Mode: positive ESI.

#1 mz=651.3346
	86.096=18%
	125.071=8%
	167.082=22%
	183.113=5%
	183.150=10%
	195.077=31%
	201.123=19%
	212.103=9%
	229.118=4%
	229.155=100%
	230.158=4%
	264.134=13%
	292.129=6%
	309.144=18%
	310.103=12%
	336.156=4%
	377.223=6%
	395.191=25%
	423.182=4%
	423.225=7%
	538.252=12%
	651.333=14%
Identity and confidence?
The ion is C30H47N6O10+. This ion alone may not settle the call. Estimated probability 0.96. RT = 146 s.
Annotated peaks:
- 651.333 C30H47N6O10+ precursor
- 538.252 C24H36N5O9+ (C6H11NO lost)
- 377.223 C24H29N2O2+
- 336.156 C16H22N3O5+
- 310.103 C13H16N3O6+
- 309.144 C15H21N2O5+
- 292.129 C14H18N3O4+
- 264.134 C13H18N3O3+
- 229.155 C11H21N2O3+
- 229.118 C10H17N2O4+
- 212.103 C9H14N3O3+
- 201.123 C9H17N2O3+
- 195.077 C9H11N2O3+
- 183.150 C10H19N2O+
- 183.113 C9H15N2O2+
- 167.082 C8H11N2O2+
- 125.071 C6H9N2O+
- 86.096 C5H12N+

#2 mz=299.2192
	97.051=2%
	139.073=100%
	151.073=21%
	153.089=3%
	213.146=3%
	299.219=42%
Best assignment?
Ion C13H27N6O2+, likely [M+H]+ of C13H26N6O2; structure open. Estimated probability 0.98. RT = 210 s.
Chance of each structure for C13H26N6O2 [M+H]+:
- 2-N,4-N-bis(butoxymethyl)-1,3,5-triazine-2,4,6-triamine, CCCCOCNc1nc(N)nc(NCOCCCC)n1, p=0.42
- 2-N,2-N-bis(butoxymethyl)-1,3,5-triazine-2,4,6-triamine, CCCCOCN(COCCCC)c1nc(N)nc(N)n1, p=0.22
- none of these, p=0.36

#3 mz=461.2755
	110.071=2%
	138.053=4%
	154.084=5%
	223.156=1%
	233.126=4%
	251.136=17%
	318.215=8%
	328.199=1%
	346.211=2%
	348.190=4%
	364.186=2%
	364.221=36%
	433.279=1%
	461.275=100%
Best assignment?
Ion C22H38N4NaO5+, likely [M+Na]+ of C22H38N4O5; structure open. Estimated probability 1.00. RT = 150 s.
Chance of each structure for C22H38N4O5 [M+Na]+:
- CC(C)CC(N)C(=O)N1CCCC1C(=O)NC(CC(C)C)C(=O)N1CCCC1C(=O)O (in silico), p=0.07
- CCC(C)C(NC(=O)C1CCCN1C(=O)C(N)CC(C)C)C(=O)N1CCCC1C(=O)O (in silico), p=0.05
- CCC(C)C(N)C(=O)N1CCCC1C(=O)NC(CC(C)C)C(=O)N1CCCC1C(=O)O (in silico), p=0.03
- none of these, p=0.85
Annotated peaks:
- 461.275 C22H38N4NaO5+ precursor
- 364.221 C17H31N3NaO4+ (C5H7NO lost)
- 348.190 C16H27N3NaO4+ (C6H11NO lost)
- 346.211 C17H29N3NaO3+ (C5H9NO2 lost)
- 318.215 C16H29N3NaO2+ (C6H9NO3 lost)
- 233.126 C11H18N2NaO2+
- 154.084 C6H13NNaO2+
- 138.053 C5H9NNaO2+
- 110.071 C5H8N3+

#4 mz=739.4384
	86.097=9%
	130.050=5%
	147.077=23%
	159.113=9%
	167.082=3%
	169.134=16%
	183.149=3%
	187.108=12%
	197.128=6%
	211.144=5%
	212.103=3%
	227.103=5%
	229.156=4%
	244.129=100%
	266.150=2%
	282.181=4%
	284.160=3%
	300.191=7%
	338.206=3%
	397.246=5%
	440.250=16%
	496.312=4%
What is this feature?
Ion C34H59N8O10+, likely [M+H]+ of C34H58N8O10; structure open. Estimated probability 0.93. RT = 144 s.
Annotated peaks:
- 300.191 C14H26N3O4+
- 244.129 C10H18N3O4+
- 227.103 C10H15N2O4+
- 211.144 C11H19N2O2+
- 197.128 C10H17N2O2+
- 187.108 C8H15N2O3+
- 169.134 C9H17N2O+
- 159.113 C7H15N2O2+
- 147.077 C5H11N2O3+
- 130.050 C5H8NO3+
- 86.097 C5H12N+

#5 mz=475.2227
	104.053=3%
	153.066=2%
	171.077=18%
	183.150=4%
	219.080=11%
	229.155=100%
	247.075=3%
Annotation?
The ion is C20H35N4O7S+. Estimated probability 1.00. RT = 134 s.
Annotated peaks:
- 229.155 C11H21N2O3+
- 171.077 C7H11N2O3+

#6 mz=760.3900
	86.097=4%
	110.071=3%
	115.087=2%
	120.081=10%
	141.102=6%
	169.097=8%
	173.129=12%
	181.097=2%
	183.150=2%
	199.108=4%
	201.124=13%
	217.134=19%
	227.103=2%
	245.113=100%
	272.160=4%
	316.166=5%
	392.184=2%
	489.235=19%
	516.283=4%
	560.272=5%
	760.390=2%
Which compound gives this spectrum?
Ion C36H54N7O11+, likely [M+H]+ of C36H53N7O11; structure open. Estimated probability 0.92. RT = 143 s.
Annotated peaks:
- 760.390 C36H54N7O11+ precursor
- 560.272 C27H38N5O8+
- 316.166 C17H22N3O3+
- 245.113 C10H17N2O5+
- 217.134 C13H17N2O+
- 201.124 C9H17N2O3+
- 173.129 C8H17N2O2+
- 169.097 C8H13N2O2+
- 141.102 C7H13N2O+
- 120.081 C8H10N+

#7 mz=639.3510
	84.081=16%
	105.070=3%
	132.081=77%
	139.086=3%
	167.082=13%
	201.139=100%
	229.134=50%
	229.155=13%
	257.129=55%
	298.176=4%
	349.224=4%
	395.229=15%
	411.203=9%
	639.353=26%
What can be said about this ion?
Ion C33H47N6O7+, likely [M+H]+ of C33H46N6O7; structure open. Estimated probability 0.97. RT = 173 s.
Annotated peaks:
- 639.353 C33H47N6O7+ precursor
- 411.203 C22H27N4O4+
- 395.229 C19H31N4O5+
- 257.129 C15H17N2O2+
- 229.155 C11H21N2O3+
- 229.134 C14H17N2O+
- 201.139 C13H17N2+
- 167.082 C8H11N2O2+
- 132.081 C9H10N+
- 84.081 C5H10N+

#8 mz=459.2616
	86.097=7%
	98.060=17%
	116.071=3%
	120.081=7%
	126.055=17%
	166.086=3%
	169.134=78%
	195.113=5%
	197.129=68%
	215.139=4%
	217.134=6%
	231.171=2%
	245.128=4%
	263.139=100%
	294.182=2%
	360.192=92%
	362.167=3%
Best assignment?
Ion C24H35N4O5+, likely [M+H]+ of C24H34N4O5; structure open. Estimated probability 1.00. RT = 147 s.
Chance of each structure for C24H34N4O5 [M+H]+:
- CC(C)C(N)C(=O)N1CCCC1C(=O)N1CCCC1C(=O)NC(Cc1ccccc1)C(=O)O (in silico), p=0.21
- none of these, p=0.79
Annotated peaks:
- 360.192 C19H26N3O4+ (C5H9NO lost)
- 263.139 C14H19N2O3+ (C10H16N2O2 lost)
- 245.128 C14H17N2O2+
- 217.134 C13H17N2O+
- 197.129 C10H17N2O2+
- 195.113 C10H15N2O2+
- 169.134 C9H17N2O+
- 126.055 C6H8NO2+
- 120.081 C8H10N+
- 98.060 C5H8NO+
- 86.097 C5H12N+

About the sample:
Organism: Bacillus subtilis
MS platform: Q Exactive
This injection: medium: LB
Dataset: Bacilus subtilis fungus interaction II
